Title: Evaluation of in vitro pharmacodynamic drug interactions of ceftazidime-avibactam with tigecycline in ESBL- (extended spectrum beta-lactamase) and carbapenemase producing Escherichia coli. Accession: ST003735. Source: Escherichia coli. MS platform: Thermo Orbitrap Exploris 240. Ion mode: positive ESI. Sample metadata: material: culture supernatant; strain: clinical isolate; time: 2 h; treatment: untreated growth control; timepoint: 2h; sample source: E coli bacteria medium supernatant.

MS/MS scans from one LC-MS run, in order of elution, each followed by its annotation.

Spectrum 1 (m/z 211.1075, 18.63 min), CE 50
55.0548  0.075 C4H7+
70.0650  0.696 C4H8N+
72.0807  0.252 C4H10N+
86.0965  0.118 C5H12N+
98.0600  1.000 C5H8NO+
111.0552  0.249 C5H7N2O+
126.0547  0.105 C6H8NO2+
138.1273  0.074
154.0726  0.080
211.1082  0.077 C10H15N2O3+ (precursor)
ID: Ion formula C10H15N2O3+; adduct and structure open.
Ranked candidates for C10H14N2O3 [M+H]+: Cyclic-Pro-hyp, O=C1C2CC(O)CN2C(=O)C2CCCN12: 0.10 | not listed: 0.90

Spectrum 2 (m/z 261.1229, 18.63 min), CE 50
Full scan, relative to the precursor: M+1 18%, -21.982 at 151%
53.9682  0.605
70.0649  0.830 C4H8N+
84.0805  0.574 C5H10N+
86.0965  1.000 C5H12N+
98.1187  0.526
107.0489  0.622 C7H7O+
120.0804  0.628 C8H10N+
136.0759  0.831 C8H10NO+
179.8349  0.542
ID: [M+H]+ of C14H16N2O3: cyclo(tyrosyl-prolyl), O=C1NC(Cc2ccc(O)cc2)C(=O)N2CCCC12, or an isomer much like it. Class: Carboxylic acids and derivatives.
Ranked candidates for C14H16N2O3 [M+H]+: cyclo(tyrosyl-prolyl), O=C1NC(Cc2ccc(O)cc2)C(=O)N2CCCC12: 0.39 | not listed: 0.61

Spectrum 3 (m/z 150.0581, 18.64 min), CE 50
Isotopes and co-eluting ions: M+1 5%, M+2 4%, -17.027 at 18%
56.0494  1.000 C3H6N+
61.0106  0.659 C2H5S+
74.0235  0.072 C2H4NO2+
74.0600  0.046 C3H8NO+
84.0447  0.033 C4H6NO+
87.0264  0.061 C4H7S+
102.0545  0.122 C4H8NO2+
104.0528  0.429 C4H10NS+
133.0317  0.263 C5H9O2S+
ID: Neutral formula C5H11NO2S ([M+H]+); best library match Methionine, SMILES C(CSC)C(N)C(=O)O. Isomers are not excluded. (Carboxylic acids and derivatives)

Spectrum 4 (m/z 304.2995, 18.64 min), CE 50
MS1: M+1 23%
58.0650  0.381 C3H8N+
91.0541  1.000 C7H7+
212.2370  0.217 C14H30N+
245.1293  0.021
304.2996  0.313 C21H38N+ (precursor)
ID: Ion formula C21H38N+; adduct and structure open. Class: Benzene and substituted derivatives.

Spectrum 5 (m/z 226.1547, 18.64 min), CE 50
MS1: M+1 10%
70.0652  0.535 C4H8N+
73.9778  0.111
84.0808  0.248 C5H10N+
115.0866  0.170 C5H11N2O+
125.0710  0.685 C6H9N2O+
154.0735  0.176 C7H10N2O2+•
181.1345  0.107
209.1280  1.000 C11H17N2O2+
226.1564  0.177 C11H20N3O2+ (precursor)
ID: Ion formula C11H20N3O2+; adduct and structure open. Class: Carboxylic acids and derivatives.
